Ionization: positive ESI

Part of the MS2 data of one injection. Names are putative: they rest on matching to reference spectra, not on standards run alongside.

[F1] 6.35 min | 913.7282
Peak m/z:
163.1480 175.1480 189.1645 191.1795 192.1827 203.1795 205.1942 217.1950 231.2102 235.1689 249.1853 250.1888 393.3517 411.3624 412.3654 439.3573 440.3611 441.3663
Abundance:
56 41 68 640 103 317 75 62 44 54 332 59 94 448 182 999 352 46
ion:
[C12H19+] [C13H19+] [C14H21+] [C14H23+] - [C15H23+] [C15H25+] [C16H25+] [C17H27+] [C15H23O2+] [C16H25O2+] - [C29H45+] [C29H47O+] - [C30H47O2+] - -
Assignment: The ion is C60H97O6+. Confidence 0.96.

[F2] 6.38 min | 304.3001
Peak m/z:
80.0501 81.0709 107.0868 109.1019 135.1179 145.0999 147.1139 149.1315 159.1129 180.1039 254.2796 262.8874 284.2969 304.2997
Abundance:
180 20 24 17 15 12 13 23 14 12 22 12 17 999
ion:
[C5H6N+] - - [C8H13+ loss of C13H25N] - - - - - - - - - [C21H38N+ precursor]
Assignment: The ion is C21H38N+. Confidence 0.94.

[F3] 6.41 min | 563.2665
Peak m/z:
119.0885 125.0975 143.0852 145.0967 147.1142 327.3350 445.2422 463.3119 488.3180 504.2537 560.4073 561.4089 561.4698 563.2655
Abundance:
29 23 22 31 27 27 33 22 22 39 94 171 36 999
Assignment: Unassigned.

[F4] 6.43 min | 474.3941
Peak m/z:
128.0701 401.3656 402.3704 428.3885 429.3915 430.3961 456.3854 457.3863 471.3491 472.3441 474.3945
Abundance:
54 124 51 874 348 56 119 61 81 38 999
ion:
[C6H10NO2+] [C27H47NO+•] - [C29H50NO+ loss of CH2O2] - - - - - - [C30H52NO3+ precursor]
Assignment: The ion is C30H52NO3+. Confidence 0.97.
Candidates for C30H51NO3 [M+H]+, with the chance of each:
  CC(C)CCCC(C)C1CCC2C3CC=C4CC(NC(CO)C(=O)O)CCC4(C)C3CCC12C: 0.07
  CC(C)CCCC(C)C1CCC2C3CCC4CC(C(=O)NCC(=O)O)CCC4(C)C3CCC12C (in silico): 0.04
  CC(C)CCCC(C)C1CCC2C3C(=O)CC4CC(NC(C)C(=O)O)CCC4(C)C3CCC12C (in silico): 0.03
  something else: 0.86

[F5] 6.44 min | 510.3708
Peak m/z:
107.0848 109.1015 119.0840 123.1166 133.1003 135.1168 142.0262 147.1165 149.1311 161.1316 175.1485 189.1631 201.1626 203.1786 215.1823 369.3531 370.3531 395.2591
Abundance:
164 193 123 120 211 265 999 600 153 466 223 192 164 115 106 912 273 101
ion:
[C8H11+] [C8H13+] - [C9H15+] [C10H13+] [C10H15+] [C2H9NO4P+] [C11H15+] - [C12H17+] [C13H19+] [C14H21+] - [C15H23+] - - - -
Assignment: C29H52NO4P, [M+H]+, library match (level 2). SMILES CC(C)CCCC(C)C1CCC2C3CC=C4CC(OP(=O)(O)OCCN)CCC4(C)C3CCC12C

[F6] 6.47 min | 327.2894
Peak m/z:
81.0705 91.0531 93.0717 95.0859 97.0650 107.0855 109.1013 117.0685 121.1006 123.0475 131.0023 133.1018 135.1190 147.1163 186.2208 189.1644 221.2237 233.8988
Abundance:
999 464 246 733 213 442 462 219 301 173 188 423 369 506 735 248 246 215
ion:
[C6H9+] - - [C7H11+] [C6H9O+] [C8H11+] [C8H13+] - [C9H13+] - - [C10H13+ loss of C10H26O3] - [C11H15+ loss of C9H24O3] - - - -
Assignment: The ion is C20H39O3+. Confidence 0.95.

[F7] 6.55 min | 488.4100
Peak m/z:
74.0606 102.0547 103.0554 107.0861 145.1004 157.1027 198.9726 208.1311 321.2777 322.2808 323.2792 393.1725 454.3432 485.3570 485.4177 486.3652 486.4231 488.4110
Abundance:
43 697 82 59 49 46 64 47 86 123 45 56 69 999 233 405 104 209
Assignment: No annotation.

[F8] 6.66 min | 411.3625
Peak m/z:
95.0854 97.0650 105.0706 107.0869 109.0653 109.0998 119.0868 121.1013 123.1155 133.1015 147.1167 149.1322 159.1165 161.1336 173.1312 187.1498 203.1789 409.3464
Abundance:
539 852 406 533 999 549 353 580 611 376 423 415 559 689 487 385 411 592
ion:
[C7H11+] [C6H9O+] [C8H9+] - [C7H9O+] - - [C9H13+] - [C10H13+] [C11H15+] [C11H17+] [C12H15+] - - - [C15H23+] -
Assignment: The ion is C29H47O+. Confidence 0.96.

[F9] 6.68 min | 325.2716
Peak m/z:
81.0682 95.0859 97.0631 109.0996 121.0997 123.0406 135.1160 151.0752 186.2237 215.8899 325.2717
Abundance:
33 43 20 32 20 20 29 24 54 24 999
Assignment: Unknown.

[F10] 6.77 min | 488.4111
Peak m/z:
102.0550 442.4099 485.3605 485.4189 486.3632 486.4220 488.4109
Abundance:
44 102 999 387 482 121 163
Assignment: No annotation.

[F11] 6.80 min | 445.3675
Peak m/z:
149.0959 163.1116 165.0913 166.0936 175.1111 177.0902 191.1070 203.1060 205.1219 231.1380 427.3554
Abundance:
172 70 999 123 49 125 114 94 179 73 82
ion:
[C10H13O+] [C11H15O+] [C10H13O2+] - [C12H15O+] [C11H13O2+] [C12H15O2+] [C13H15O2+] [C13H17O2+] [C15H19O2+] -
Assignment: The ion is C29H49O3+. Confidence 1.00.
Candidates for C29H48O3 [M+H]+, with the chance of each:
  Cc1c(C)c2c(c(C)c1O)CC(=O)C(C)(CCCC(C)CCCC(C)CCCC(C)C)O2: 0.07
  Cc1c(C)c2c(c(C)c1O)CCC(C)(CCCC(C)CCCC(C)CCCC(C)C=O)O2 (in silico): 0.05
  something else: 0.88

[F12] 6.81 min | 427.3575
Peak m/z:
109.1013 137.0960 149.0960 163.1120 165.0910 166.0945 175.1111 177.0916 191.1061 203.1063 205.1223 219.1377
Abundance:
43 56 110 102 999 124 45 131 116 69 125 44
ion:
[C8H13+] [C9H13O+] [C10H13O+] [C11H15O+] [C10H13O2+] - [C12H15O+] [C11H13O2+] [C12H15O2+] [C13H15O2+] [C13H17O2+] [C14H19O2+]
Assignment: The ion is C29H47O2+. Confidence 0.94.
Candidates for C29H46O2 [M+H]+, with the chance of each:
  CC(C)=CCCC(C)=CCCC(C)CCCC1(C)CCc2c(C)c(O)c(C)c(C)c2O1: 0.48
  something else: 0.52

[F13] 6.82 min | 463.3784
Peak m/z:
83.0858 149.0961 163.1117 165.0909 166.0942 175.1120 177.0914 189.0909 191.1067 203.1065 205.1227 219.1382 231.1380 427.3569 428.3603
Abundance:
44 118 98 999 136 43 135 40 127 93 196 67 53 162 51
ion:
[C6H11+] [C10H13O+] [C11H15O+] [C10H13O2+] - [C12H15O+] [C11H13O2+] [C12H13O2+] [C12H15O2+] [C13H15O2+] [C13H17O2+] [C14H19O2+] [C15H19O2+] [C29H47O2+ loss of 2 H2O] -
Assignment: Ion C29H51O4+, likely [M+H]+ of C29H50O4; structure open. Confidence 0.98.
Candidates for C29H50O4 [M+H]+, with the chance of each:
  Cc1c(C)c2c(c(C)c1O)CCC(C)(CCCC(C)CCCC(C)(O)CCCC(C)(C)O)O2: 0.22
  Cc1c(C)c2c(c(C)c1O)CCC(C)(CCCC(C)CC(O)CC(C)CCCC(C)(C)O)O2: 0.05
  CC1=C(C)C(=O)C(CCC(C)(O)CCCC(C)CCCC(C)CCCC(C)CO)=C(C)C1=O: 0.04
  something else: 0.69

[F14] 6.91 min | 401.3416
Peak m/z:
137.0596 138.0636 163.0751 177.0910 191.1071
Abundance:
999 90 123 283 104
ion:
[C8H9O2+] - [C10H11O2+] [C11H13O2+] [C12H15O2+]
Assignment: The ion is C27H45O2+. Confidence 0.99.

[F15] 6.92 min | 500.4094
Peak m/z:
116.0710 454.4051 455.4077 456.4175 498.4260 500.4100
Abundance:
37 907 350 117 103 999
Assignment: Not annotated.

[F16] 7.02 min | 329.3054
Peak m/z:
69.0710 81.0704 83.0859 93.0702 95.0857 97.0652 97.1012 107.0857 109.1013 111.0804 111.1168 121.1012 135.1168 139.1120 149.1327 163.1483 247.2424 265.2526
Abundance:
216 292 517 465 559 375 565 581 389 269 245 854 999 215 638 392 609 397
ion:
- [C6H9+] [C6H11+] [C7H9+] [C7H11+] [C6H9O+] [C7H13+] [C8H11+] [C8H13+] [C7H11O+] [C8H15+] [C9H13+] [C10H15+ loss of C10H26O3] [C9H15O+ loss of C11H26O2] [C11H17+ loss of C9H24O3] [C12H19+ loss of C8H22O3] [C18H31+ loss of C2H10O3] [C18H33O+ loss of C2H8O2]
Assignment: Ion C20H41O3+, likely [M+H]+ of C20H40O3; structure open. Confidence 0.97.
Candidates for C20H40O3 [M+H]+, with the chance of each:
  ethyl 18-hydroxyoctadecanoate, CCOC(=O)CCCCCCCCCCCCCCCCCO: 0.08
  ethyl 12-hydroxyoctadecanoate, CCCCCCC(O)CCCCCCCCCCC(=O)OCC: 0.06
  ethyl 10-hydroxyoctadecanoate, CCCCCCCCC(O)CCCCCCCCC(=O)OCC: 0.04
  something else: 0.82

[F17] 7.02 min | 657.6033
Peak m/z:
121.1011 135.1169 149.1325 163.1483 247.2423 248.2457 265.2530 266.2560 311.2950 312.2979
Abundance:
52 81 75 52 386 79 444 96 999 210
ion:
[C9H13+] [C10H15+] [C11H17+] [C12H19+] [C18H31+] - [C18H33O+] - [C20H39O2+] -
Assignment: The ion is C40H81O6+. Confidence 0.99.

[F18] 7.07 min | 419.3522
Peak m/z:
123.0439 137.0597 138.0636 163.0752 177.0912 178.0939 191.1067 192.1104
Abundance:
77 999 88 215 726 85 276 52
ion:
[C7H7O2+] [C8H9O2+] - [C10H11O2+] [C11H13O2+] - [C12H15O2+] -
Assignment: The ion is C27H47O3+. Likely class: Prenol lipids. Confidence 1.00.

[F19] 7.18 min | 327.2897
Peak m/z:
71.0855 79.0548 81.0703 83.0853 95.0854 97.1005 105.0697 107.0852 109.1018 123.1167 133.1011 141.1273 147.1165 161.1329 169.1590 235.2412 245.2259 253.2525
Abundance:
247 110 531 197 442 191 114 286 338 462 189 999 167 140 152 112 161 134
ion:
- [C6H7+] [C6H9+] [C6H11+] [C7H11+] [C7H13+] [C8H9+] [C8H11+] [C8H13+] [C9H15+] [C10H13+ loss of C10H26O3] [C9H17O+ loss of C11H22O2] [C11H15+ loss of C9H24O3] [C12H17+ loss of C8H22O3] [C11H21O+ loss of C9H18O2] - [C18H29+ loss of C2H10O3] -
Assignment: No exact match. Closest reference: FA 18:2 ethyl ester ([M+H]+ 309.2788), shifted by +18.0106 (+H2O). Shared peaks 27, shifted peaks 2. Ion formula C20H39O3+. The scaffold is a hypothesis.

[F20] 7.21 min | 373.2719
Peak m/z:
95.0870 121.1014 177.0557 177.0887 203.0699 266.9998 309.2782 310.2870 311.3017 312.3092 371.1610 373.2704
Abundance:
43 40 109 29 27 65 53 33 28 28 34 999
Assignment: Unassigned.

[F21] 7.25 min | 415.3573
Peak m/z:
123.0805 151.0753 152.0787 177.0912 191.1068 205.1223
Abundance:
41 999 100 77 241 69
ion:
[C8H11O+] [C9H11O2+] - [C11H13O2+] [C12H15O2+] [C13H17O2+]
Assignment: Ion formula probably C28H47O2+. Confidence 0.87.

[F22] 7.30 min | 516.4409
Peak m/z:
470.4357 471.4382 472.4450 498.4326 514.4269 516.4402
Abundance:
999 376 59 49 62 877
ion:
[C32H56NO+ loss of CH2O2] - - - - [C33H58NO3+ precursor]
Assignment: Ion C33H58NO3+, likely [M+H]+ of C33H57NO3; structure open. Confidence 0.94.

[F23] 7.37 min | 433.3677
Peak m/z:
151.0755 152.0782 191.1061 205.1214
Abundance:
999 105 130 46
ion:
[C9H11O2+] - [C12H15O2+] [C13H17O2+]
Assignment: Ion C28H49O3+, likely [M+H]+ of C28H48O3; structure open. Confidence 0.96.
Candidates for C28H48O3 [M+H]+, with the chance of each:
  13'-Hydroxy-gamma-tocopherol, Cc1c(O)cc2c(c1C)OC(C)(CCCC(C)CCCC(C)CCCC(C)CO)CC2: 0.30
  Cc1cc(O)c(C)c2c1OC(C)(CCCC(C)CCCC(C)CCCC(C)CO)CC2 (in silico): 0.04
  something else: 0.66

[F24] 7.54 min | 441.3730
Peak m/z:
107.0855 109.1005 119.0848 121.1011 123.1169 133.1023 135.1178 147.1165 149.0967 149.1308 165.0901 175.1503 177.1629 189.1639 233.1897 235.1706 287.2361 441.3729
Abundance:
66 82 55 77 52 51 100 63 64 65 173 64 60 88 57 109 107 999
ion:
[C8H11+] [C8H13+] [C9H11+] [C9H13+] [C9H15+] - [C10H15+] [C11H15+] [C10H13O+] - [C10H13O2+] - [C13H21+] [C14H21+] [C16H25O+] - [C20H31O+ loss of C10H18O] [C30H49O2+ precursor]
Assignment: The ion is C30H49O2+. Confidence 0.99.
Candidates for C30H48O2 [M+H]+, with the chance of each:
  11-oxo-alpha-amyrin, CC1CCC2(C)CCC3(C)C(=CC(=O)C4C5(C)CCC(O)C(C)(C)C5CCC43C)C2C1C: 0.15
  something else: 0.85

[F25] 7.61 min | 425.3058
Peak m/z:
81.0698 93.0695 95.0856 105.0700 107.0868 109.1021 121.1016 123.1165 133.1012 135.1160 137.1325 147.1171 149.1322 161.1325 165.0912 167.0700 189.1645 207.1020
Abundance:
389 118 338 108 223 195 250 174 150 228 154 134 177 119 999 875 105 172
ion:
[C6H9+] [C7H9+] [C7H11+] [C8H9+] - [C8H13+] [C9H13+] [C9H15+] [C10H13+] [C10H15+] [C10H17+] [C11H15+] [C11H17+] [C12H17+] [C10H13O2+] [C9H11O3+] [C14H21+] [C12H15O3+]
Assignment: The ion is C28H41O3+. Likely class: Prenol lipids. Confidence 1.00.
Candidates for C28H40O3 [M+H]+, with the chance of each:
  COC1=CC(=O)C(C)=C(CC=C(C)CCC=C(C)CCC=C(C)CCC=C(C)C)C1=O: 0.26
  something else: 0.74

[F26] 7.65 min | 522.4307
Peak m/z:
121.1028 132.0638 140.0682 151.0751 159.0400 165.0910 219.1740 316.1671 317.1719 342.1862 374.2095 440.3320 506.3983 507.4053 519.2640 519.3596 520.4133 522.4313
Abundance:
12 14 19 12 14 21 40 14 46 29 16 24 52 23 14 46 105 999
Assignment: No annotation.

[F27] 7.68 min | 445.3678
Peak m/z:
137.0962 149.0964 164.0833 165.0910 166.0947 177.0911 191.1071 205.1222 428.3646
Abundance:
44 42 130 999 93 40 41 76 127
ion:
[C9H13O+] [C10H13O+] [C10H12O2+•] [C10H13O2+] - [C11H13O2+] [C12H15O2+] [C13H17O2+] [C29H48O2+•]
Assignment: Ion C29H49O3+, likely [M+H]+ of C29H48O3; structure open. Confidence 0.87.
Candidates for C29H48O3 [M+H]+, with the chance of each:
  Cc1c(C)c2c(c(C)c1O)CC(=O)C(C)(CCCC(C)CCCC(C)CCCC(C)C)O2: 0.16
  Cc1c(C)c2c(c(C)c1O)CCC(C)(CCCC(C)CCCC(C)CCCC1(C)CO1)O2 (in silico): 0.06
  something else: 0.78

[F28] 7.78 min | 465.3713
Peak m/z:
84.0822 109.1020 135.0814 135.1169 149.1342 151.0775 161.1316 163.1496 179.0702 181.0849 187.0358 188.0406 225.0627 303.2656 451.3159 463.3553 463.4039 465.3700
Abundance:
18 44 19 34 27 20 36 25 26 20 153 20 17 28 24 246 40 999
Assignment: Unassigned.

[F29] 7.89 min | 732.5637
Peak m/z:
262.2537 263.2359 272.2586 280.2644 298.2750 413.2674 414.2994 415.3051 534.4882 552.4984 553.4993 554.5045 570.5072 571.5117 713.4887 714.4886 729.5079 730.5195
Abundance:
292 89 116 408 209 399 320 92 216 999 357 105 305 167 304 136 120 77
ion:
[C18H32N+] - [C16H34NO2+] [C18H34NO+] [C18H36NO2+] - - - [C34H64NO3+ loss of C6H14O7] [C34H66NO4+ loss of C6H12O6] - - - - - - - -
Assignment: Ion C40H78NO10+, likely [M+H]+ of C40H77NO10; structure open. Confidence 0.92.
